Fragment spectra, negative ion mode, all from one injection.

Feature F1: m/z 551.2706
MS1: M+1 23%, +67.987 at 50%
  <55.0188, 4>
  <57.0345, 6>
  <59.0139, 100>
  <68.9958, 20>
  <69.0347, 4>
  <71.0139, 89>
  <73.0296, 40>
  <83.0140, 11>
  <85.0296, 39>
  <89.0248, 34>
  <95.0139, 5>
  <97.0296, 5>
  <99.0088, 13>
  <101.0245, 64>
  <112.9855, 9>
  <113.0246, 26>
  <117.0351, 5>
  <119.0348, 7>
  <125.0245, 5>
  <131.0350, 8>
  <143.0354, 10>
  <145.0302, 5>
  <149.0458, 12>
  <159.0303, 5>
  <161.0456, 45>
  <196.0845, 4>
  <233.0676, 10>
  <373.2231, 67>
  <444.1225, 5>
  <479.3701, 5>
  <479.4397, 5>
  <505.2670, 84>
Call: Ion formula C25H43O13-; adduct and structure open. RT 6.6 min. Collision energy 60.
Fragment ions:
  m/z 57.0345 C3H5O-
  m/z 59.0139 C2H3O2-
  m/z 69.0347 C4H5O-
  m/z 71.0139 C3H3O2-
  m/z 73.0296 C3H5O2-
  m/z 83.0140 C4H3O2-
  m/z 85.0296 C4H5O2-
  m/z 89.0248 C3H5O3-
  m/z 95.0139 C5H3O2-
  m/z 97.0296 C5H5O2-
  m/z 99.0088 C4H3O3-
  m/z 101.0245 C4H5O3-
  m/z 113.0246 C5H5O3-
  m/z 117.0351 C8H5O-
  m/z 119.0348 C4H7O4-
  m/z 125.0245 C6H5O3-
  m/z 131.0350 C5H7O4-
  m/z 143.0354 C6H7O4-
  m/z 145.0302 C9H5O2-
  m/z 149.0458 C5H9O5-
  m/z 159.0303 C6H7O5-
  m/z 161.0456 C6H9O5-
  m/z 233.0676 C9H13O7-
  m/z 373.2231 C19H33O7-
  m/z 505.2670 C24H41O11- (loss of CH2O2)

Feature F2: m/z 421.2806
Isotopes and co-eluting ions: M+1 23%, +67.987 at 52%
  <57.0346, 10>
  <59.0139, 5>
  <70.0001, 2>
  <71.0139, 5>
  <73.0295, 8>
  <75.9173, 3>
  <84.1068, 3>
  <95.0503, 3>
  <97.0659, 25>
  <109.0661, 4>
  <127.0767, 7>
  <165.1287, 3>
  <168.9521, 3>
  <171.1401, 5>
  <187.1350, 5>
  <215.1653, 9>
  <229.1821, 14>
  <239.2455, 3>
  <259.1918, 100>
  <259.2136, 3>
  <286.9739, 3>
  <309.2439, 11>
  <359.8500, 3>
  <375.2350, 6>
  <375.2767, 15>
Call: Ion formula C21H41O8-; adduct and structure open. Likely class: Prenol lipids. RT 6.6 min. Collision energy 60.
Fragment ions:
  m/z 57.0346 C3H5O-
  m/z 59.0139 C2H3O2-
  m/z 71.0139 C3H3O2-
  m/z 73.0295 C3H5O2-
  m/z 97.0659 C6H9O-
  m/z 127.0767 C7H11O2-
  m/z 171.1401 C10H19O2-
  m/z 187.1350 C10H19O3-
  m/z 215.1653 C12H23O3-
  m/z 229.1821 C13H25O3-
  m/z 259.1918 C14H27O4-
  m/z 309.2439 C19H33O3-

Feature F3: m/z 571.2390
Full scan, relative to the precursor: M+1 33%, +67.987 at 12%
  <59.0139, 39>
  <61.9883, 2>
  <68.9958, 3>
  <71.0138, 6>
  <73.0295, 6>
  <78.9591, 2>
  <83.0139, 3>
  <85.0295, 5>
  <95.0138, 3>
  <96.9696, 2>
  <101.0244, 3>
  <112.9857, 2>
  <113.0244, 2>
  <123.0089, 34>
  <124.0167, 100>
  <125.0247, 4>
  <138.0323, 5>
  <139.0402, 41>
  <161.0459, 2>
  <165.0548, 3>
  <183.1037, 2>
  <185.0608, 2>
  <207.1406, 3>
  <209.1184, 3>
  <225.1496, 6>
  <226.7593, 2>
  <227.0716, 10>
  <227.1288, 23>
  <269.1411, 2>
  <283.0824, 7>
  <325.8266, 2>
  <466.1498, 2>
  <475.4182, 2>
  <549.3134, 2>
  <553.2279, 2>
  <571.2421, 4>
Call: Ion C27H39O13-, likely [M-H]- of C27H40O13; structure open. RT 6.6 min. Collision energy 60.
Fragment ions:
  m/z 59.0139 C2H3O2-
  m/z 71.0138 C3H3O2-
  m/z 73.0295 C3H5O2-
  m/z 85.0295 C4H5O2-
  m/z 124.0167 C6H4O3-•
  m/z 125.0247 C6H5O3-
  m/z 139.0402 C7H7O3-
  m/z 225.1496 C13H21O3-
  m/z 227.0716 C14H11O3-
  m/z 227.1288 C12H19O4-
  m/z 283.0824 C13H15O7-
  m/z 571.2421 precursor

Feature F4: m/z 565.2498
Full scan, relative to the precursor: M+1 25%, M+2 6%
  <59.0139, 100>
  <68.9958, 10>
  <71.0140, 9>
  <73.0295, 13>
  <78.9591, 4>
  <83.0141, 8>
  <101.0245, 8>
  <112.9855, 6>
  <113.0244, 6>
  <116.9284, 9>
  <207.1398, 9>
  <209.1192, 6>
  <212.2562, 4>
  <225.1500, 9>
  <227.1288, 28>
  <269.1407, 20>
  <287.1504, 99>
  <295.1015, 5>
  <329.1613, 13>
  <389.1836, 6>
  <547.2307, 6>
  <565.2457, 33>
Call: Ion C25H41O14-, likely [M-H]- of C25H42O14; structure open. RT 6.6 min. Collision energy 60.
Fragment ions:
  m/z 59.0139 C2H3O2-
  m/z 71.0140 C3H3O2-
  m/z 73.0295 C3H5O2-
  m/z 83.0141 C4H3O2-
  m/z 101.0245 C4H5O3-
  m/z 113.0244 C5H5O3-
  m/z 207.1398 C13H19O2-
  m/z 209.1192 C12H17O3-
  m/z 225.1500 C13H21O3-
  m/z 227.1288 C12H19O4-
  m/z 287.1504 C14H23O6-
  m/z 329.1613 C16H25O7-
  m/z 565.2457 precursor

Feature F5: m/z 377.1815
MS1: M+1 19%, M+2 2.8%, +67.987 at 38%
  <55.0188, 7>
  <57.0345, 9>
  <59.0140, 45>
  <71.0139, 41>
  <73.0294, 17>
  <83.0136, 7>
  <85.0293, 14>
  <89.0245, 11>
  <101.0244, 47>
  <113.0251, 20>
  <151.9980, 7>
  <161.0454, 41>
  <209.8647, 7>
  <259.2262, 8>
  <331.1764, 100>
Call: Ion formula C17H29O9-; adduct and structure open. Likely class: Prenol lipids. RT 6.5 min. Collision energy 60.
Fragment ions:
  m/z 55.0188 C3H3O-
  m/z 57.0345 C3H5O-
  m/z 59.0140 C2H3O2-
  m/z 71.0139 C3H3O2-
  m/z 73.0294 C3H5O2-
  m/z 83.0136 C4H3O2-
  m/z 85.0293 C4H5O2-
  m/z 89.0245 C3H5O3-
  m/z 101.0244 C4H5O3-
  m/z 113.0251 C5H5O3-
  m/z 161.0454 C6H9O5-
  m/z 331.1764 C16H27O7- (loss of CH2O2)

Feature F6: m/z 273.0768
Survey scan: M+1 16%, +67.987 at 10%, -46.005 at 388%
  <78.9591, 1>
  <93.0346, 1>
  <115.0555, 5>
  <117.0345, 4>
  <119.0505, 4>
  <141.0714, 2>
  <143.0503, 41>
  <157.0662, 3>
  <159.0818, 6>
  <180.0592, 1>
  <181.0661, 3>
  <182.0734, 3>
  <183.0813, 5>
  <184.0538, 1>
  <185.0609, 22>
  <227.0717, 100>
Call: Ion formula C15H13O5-; adduct and structure open. Likely class: Stilbenes. RT 6.7 min. Collision energy 60.
Fragment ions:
  m/z 115.0555 C9H7-
  m/z 143.0503 C10H7O-
  m/z 159.0818 C11H11O-
  m/z 183.0813 C13H11O- (loss of C2H2O4)
  m/z 185.0609 C12H9O2- (loss of C3H4O3)
  m/z 227.0717 C14H11O3- (loss of CH2O2)

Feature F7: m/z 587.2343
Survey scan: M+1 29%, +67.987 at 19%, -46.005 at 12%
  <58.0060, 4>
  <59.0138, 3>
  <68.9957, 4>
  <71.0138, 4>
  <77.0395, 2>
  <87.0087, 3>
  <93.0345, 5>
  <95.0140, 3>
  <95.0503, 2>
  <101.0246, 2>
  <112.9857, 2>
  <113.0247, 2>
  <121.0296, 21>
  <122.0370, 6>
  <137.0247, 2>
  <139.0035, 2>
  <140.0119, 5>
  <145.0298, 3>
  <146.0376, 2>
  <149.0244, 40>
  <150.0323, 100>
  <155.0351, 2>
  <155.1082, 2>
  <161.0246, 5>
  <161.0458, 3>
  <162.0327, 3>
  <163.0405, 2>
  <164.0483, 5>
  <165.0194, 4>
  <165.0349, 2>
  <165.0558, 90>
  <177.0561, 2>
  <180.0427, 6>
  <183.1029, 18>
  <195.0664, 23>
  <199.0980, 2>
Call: Ion formula C27H39O14-; adduct and structure open. RT 6.5 min. Collision energy 60.
Fragment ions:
  m/z 93.0345 C6H5O-
  m/z 121.0296 C7H5O2-
  m/z 149.0244 C8H5O3-
  m/z 150.0323 C8H6O3-•
  m/z 161.0246 C9H5O3-
  m/z 165.0558 C9H9O3-
  m/z 183.1029 C10H15O3-
  m/z 195.0664 C10H11O4-

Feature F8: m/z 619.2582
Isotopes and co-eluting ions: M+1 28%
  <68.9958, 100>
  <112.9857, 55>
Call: Ion formula C26H44NaO15-; adduct and structure open. Another ion of the same compound would help confirm this. RT 6.6 min. Collision energy 60.
Fragment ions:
  m/z 68.9958 CH2NaO2-
  m/z 112.9857 C2H2NaO4-

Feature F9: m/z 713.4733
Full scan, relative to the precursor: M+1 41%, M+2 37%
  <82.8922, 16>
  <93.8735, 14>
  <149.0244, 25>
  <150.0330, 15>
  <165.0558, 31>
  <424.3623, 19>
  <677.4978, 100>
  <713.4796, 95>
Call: Unassigned. RT 6.5 min. Collision energy 60.

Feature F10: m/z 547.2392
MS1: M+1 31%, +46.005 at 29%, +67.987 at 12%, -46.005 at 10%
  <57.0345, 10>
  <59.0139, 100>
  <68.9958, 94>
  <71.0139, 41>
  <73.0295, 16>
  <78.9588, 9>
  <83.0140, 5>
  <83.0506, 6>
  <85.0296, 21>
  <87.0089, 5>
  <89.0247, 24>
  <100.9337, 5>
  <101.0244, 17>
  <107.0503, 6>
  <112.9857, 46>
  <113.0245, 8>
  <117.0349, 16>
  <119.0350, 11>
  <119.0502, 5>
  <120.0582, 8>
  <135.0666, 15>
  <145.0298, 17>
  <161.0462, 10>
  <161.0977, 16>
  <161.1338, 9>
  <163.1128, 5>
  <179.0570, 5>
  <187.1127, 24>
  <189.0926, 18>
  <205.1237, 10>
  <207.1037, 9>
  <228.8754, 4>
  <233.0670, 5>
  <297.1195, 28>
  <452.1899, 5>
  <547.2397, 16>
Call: Ion formula C25H39O13-; adduct and structure open. RT 6.5 min. Collision energy 60.
Fragment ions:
  m/z 57.0345 C3H5O-
  m/z 59.0139 C2H3O2-
  m/z 71.0139 C3H3O2-
  m/z 73.0295 C3H5O2-
  m/z 83.0140 C4H3O2-
  m/z 83.0506 C5H7O-
  m/z 85.0296 C4H5O2-
  m/z 87.0089 C3H3O3-
  m/z 89.0247 C3H5O3-
  m/z 101.0244 C4H5O3-
  m/z 107.0503 C7H7O-
  m/z 113.0245 C5H5O3-
  m/z 117.0349 C8H5O-
  m/z 119.0350 C4H7O4-
  m/z 119.0502 C8H7O-
  m/z 135.0666 C5H11O4-
  m/z 145.0298 C9H5O2-
  m/z 161.0462 C6H9O5-
  m/z 161.0977 C11H13O-
  m/z 161.1338 C12H17-
  m/z 163.1128 C11H15O-
  m/z 179.0570 C6H11O6-
  m/z 187.1127 C13H15O-
  m/z 189.0926 C12H13O2-
  m/z 205.1237 C13H17O2-
  m/z 207.1037 C12H15O3-
  m/z 233.0670 C9H13O7-
  m/z 297.1195 C11H21O9-
  m/z 547.2397 precursor

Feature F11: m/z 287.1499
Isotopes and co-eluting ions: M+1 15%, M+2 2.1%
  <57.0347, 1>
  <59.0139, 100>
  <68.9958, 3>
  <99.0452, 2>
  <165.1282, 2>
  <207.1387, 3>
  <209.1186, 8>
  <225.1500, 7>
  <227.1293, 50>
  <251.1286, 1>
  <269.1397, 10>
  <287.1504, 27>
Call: Ion formula C14H23O6-; adduct and structure open. RT 6.5 min. Collision energy 60.
Fragment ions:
  m/z 59.0139 C2H3O2-
  m/z 209.1186 C12H17O3- (loss of C2H6O3)
  m/z 225.1500 C13H21O3- (loss of CH2O3)
  m/z 227.1293 C12H19O4- (loss of C2H4O2)
  m/z 269.1397 C14H21O5- (loss of H2O)
  m/z 287.1504 precursor

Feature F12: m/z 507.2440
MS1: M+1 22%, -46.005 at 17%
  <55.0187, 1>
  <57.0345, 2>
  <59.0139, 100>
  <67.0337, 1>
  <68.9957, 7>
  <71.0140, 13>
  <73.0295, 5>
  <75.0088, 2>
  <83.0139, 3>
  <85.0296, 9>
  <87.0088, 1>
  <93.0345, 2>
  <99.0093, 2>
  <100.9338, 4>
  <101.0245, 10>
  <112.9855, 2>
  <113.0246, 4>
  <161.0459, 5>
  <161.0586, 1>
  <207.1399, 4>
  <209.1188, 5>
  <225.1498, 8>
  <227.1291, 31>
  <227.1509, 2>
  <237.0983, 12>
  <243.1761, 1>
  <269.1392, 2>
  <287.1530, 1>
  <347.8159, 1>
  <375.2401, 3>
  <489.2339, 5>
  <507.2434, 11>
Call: Ion formula C23H39O12-; adduct and structure open. RT 6.6 min. Collision energy 60.
Fragment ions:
  m/z 59.0139 C2H3O2-
  m/z 71.0140 C3H3O2-
  m/z 73.0295 C3H5O2-
  m/z 85.0296 C4H5O2-
  m/z 101.0245 C4H5O3-
  m/z 113.0246 C5H5O3-
  m/z 161.0459 C6H9O5-
  m/z 207.1399 C13H19O2-
  m/z 209.1188 C12H17O3-
  m/z 225.1498 C13H21O3-
  m/z 227.1291 C12H19O4-
  m/z 237.0983 C9H17O7-
  m/z 489.2339 C23H37O11- (loss of H2O)
  m/z 507.2434 precursor

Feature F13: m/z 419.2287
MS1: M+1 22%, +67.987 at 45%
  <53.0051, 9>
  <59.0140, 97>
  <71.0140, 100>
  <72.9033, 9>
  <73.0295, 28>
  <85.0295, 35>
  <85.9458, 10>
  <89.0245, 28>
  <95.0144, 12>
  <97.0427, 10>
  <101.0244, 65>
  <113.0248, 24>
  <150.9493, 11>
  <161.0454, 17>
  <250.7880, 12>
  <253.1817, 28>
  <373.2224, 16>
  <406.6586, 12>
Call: Ion formula C20H35O9-; adduct and structure open. RT 6.6 min. Collision energy 60.
Fragment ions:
  m/z 59.0140 C2H3O2-
  m/z 71.0140 C3H3O2-
  m/z 73.0295 C3H5O2-
  m/z 85.0295 C4H5O2-
  m/z 89.0245 C3H5O3-
  m/z 95.0144 C5H3O2-
  m/z 101.0244 C4H5O3-
  m/z 113.0248 C5H5O3-
  m/z 161.0454 C6H9O5-
  m/z 253.1817 C15H25O3-
  m/z 373.2224 C19H33O7- (loss of CH2O2)

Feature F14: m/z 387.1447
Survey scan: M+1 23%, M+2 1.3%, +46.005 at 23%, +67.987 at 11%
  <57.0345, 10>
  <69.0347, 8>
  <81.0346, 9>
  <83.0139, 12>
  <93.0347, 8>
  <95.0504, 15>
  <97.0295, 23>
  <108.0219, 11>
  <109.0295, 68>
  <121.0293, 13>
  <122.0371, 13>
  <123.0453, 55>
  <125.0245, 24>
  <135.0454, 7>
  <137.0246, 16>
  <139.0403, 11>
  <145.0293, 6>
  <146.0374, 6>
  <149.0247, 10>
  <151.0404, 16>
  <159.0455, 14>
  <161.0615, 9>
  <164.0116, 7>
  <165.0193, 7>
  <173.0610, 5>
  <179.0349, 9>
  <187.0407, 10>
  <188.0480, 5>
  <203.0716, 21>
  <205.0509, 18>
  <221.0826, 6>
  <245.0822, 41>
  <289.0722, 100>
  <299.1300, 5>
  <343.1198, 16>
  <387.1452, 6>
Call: Ion C21H23O7-, likely [M-H]- of C21H24O7; structure open. Likely class: Flavonoids. RT 6.6 min. Collision energy 60.
Fragment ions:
  m/z 57.0345 C3H5O-
  m/z 69.0347 C4H5O-
  m/z 81.0346 C5H5O-
  m/z 83.0139 C4H3O2-
  m/z 93.0347 C6H5O-
  m/z 95.0504 C6H7O-
  m/z 97.0295 C5H5O2-
  m/z 108.0219 C6H4O2-•
  m/z 109.0295 C6H5O2-
  m/z 121.0293 C7H5O2-
  m/z 122.0371 C7H6O2-•
  m/z 123.0453 C7H7O2-
  m/z 125.0245 C6H5O3-
  m/z 135.0454 C8H7O2-
  m/z 137.0246 C7H5O3-
  m/z 139.0403 C7H7O3-
  m/z 145.0293 C9H5O2-
  m/z 149.0247 C8H5O3-
  m/z 151.0404 C8H7O3-
  m/z 159.0455 C10H7O2-
  m/z 161.0615 C10H9O2-
  m/z 165.0193 C8H5O4-
  m/z 173.0610 C11H9O2-
  m/z 179.0349 C9H7O4-
  m/z 187.0407 C11H7O3-
  m/z 203.0716 C12H11O3-
  m/z 205.0509 C11H9O4-
  m/z 221.0826 C12H13O4-
  m/z 245.0822 C14H13O4-
  m/z 289.0722 C15H13O6- (loss of C6H10O)
  m/z 299.1300 C18H19O4- (loss of C3H4O3)
  m/z 343.1198 C19H19O6- (loss of C2H4O)
  m/z 387.1452 precursor

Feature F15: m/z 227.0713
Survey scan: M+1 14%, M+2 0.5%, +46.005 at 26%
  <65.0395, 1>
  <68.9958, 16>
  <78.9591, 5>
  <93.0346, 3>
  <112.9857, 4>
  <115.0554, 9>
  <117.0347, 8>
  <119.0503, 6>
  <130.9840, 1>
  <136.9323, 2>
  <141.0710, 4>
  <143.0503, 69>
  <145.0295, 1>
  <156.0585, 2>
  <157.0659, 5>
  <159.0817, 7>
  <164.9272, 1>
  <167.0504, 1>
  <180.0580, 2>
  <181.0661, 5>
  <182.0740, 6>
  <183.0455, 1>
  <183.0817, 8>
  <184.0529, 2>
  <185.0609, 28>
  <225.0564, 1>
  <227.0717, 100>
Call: Ion formula C14H11O3-; adduct and structure open. RT 6.6 min. Collision energy 60.
Fragment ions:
  m/z 93.0346 C6H5O-
  m/z 115.0554 C9H7-
  m/z 117.0347 C8H5O-
  m/z 119.0503 C8H7O-
  m/z 141.0710 C11H9- (loss of C3H2O3)
  m/z 143.0503 C10H7O- (loss of C4H4O2)
  m/z 157.0659 C11H9O- (loss of C3H2O2)
  m/z 181.0661 C13H9O- (loss of CH2O2)
  m/z 183.0817 C13H11O- (loss of CO2)
  m/z 185.0609 C12H9O2- (loss of C2H2O)
  m/z 227.0717 precursor

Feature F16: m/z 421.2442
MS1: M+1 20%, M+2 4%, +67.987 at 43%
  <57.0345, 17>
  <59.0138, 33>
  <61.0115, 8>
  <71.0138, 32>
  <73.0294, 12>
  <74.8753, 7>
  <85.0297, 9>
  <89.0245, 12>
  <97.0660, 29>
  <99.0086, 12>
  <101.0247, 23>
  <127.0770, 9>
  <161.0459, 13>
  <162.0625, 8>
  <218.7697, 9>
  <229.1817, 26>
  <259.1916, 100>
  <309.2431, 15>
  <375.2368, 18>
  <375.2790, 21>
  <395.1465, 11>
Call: Tentative composition C20H37O9-. RT 6.6 min. Collision energy 60.
Fragment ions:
  m/z 57.0345 C3H5O-
  m/z 59.0138 C2H3O2-
  m/z 71.0138 C3H3O2-
  m/z 73.0294 C3H5O2-
  m/z 85.0297 C4H5O2-
  m/z 89.0245 C3H5O3-
  m/z 97.0660 C6H9O-
  m/z 99.0086 C4H3O3-
  m/z 101.0247 C4H5O3-
  m/z 127.0770 C7H11O2-
  m/z 161.0459 C6H9O5-
  m/z 229.1817 C13H25O3-
  m/z 259.1916 C14H27O4-
  m/z 309.2431 C19H33O3-

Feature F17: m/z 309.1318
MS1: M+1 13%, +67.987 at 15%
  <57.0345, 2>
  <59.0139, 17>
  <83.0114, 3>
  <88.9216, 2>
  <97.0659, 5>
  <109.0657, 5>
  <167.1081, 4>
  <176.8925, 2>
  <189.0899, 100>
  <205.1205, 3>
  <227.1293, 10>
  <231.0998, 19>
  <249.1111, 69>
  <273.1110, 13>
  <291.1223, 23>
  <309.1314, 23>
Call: Ion C14H22NaO6-, likely [M+Na-2H]- of C14H24O6; structure open. Another ion of the same compound would help confirm this. RT 6.5 min. Collision energy 60.
Fragment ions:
  m/z 59.0139 C2H3O2-
  m/z 97.0659 C6H9O-
  m/z 109.0657 C7H9O-
  m/z 167.1081 C10H15O2-
  m/z 189.0899 C10H14NaO2-
  m/z 227.1293 C12H19O4- (loss of C2H3NaO2)
  m/z 231.0998 C12H16NaO3- (loss of C2H6O3)
  m/z 249.1111 C12H18NaO4- (loss of C2H4O2)
  m/z 291.1223 C14H20NaO5- (loss of H2O)
  m/z 309.1314 precursor

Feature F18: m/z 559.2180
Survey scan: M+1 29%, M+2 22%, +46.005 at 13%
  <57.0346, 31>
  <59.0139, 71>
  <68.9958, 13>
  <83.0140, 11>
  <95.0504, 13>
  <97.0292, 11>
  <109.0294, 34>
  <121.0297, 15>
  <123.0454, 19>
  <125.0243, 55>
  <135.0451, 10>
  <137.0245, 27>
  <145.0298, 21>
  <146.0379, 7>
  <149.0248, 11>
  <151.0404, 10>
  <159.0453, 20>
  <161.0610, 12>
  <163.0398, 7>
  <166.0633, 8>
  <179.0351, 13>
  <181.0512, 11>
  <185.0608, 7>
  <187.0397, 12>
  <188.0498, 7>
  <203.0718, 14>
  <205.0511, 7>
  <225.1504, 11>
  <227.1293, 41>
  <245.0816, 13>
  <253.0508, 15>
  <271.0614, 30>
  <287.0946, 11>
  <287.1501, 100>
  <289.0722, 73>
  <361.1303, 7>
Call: Ion formula C29H35O11-; adduct and structure open. RT 6.6 min. Collision energy 60.
Fragment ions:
  m/z 57.0346 C3H5O-
  m/z 59.0139 C2H3O2-
  m/z 83.0140 C4H3O2-
  m/z 95.0504 C6H7O-
  m/z 97.0292 C5H5O2-
  m/z 109.0294 C6H5O2-
  m/z 121.0297 C7H5O2-
  m/z 123.0454 C7H7O2-
  m/z 125.0243 C6H5O3-
  m/z 135.0451 C8H7O2-
  m/z 137.0245 C7H5O3-
  m/z 145.0298 C9H5O2-
  m/z 149.0248 C8H5O3-
  m/z 151.0404 C8H7O3-
  m/z 159.0453 C10H7O2-
  m/z 161.0610 C10H9O2-
  m/z 163.0398 C9H7O3-
  m/z 179.0351 C9H7O4-
  m/z 181.0512 C9H9O4-
  m/z 185.0608 C12H9O2-
  m/z 187.0397 C11H7O3-
  m/z 203.0718 C12H11O3-
  m/z 205.0511 C11H9O4-
  m/z 225.1504 C13H21O3-
  m/z 227.1293 C12H19O4-
  m/z 245.0816 C14H13O4-
  m/z 253.0508 C15H9O4-
  m/z 271.0614 C15H11O5-
  m/z 287.1501 C14H23O6-
  m/z 289.0722 C15H13O6-
  m/z 361.1303 C19H21O7-

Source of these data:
Source: Quercus ilex
Acquired on: Thermo Q Exactive Orbitrap
Study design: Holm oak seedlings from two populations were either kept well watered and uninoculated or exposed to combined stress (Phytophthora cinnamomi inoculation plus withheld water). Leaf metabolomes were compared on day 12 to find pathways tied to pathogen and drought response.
This injection: time: day 12; method: negative mode; material: leaf; treatment: control (watered, not inoculated); chromatography: Reversed phase; ACQUITY UPLC BEH C18 (100 x 2.1mm,1.7um)
Dataset: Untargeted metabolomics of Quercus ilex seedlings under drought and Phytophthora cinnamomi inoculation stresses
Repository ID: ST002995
